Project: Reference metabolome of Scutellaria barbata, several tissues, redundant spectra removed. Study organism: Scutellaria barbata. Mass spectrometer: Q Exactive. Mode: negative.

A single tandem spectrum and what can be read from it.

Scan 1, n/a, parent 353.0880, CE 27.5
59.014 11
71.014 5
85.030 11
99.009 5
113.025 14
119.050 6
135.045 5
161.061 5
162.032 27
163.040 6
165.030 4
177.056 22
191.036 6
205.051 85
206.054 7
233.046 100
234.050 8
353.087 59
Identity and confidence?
Ion C16H17O9-, likely [M-H]- of C16H18O9; structure open.
Peak formulas, by exact mass: 59.014 C2H3O2-; 71.014 C3H3O2-; 85.030 C4H5O2-; 99.009 C4H3O3-; 113.025 C5H5O3-; 119.050 C8H7O-; 135.045 C8H7O2-; 161.061 C10H9O2- (loss of C6H8O7); 162.032 C9H6O3-•; 163.040 C9H7O3- (loss of C7H10O6); 177.056 C10H9O3- (loss of C6H8O6); 191.036 C10H7O4- (loss of C6H10O5); 205.051 C11H9O4- (loss of C5H8O5); 233.046 C12H9O5- (loss of C4H8O4); 353.087 precursor
Structure candidates for C16H18O9 [M-H]-, most likely first: Biflorin, Cc1cc(=O)c2c(O)c(C3OC(CO)C(O)C(O)C3O)c(O)cc2o1 (0.49); Isobiflorin, Cc1cc(=O)c2c(O)cc(O)c(C3OC(CO)C(O)C(O)C3O)c2o1 (0.29); other (0.22)
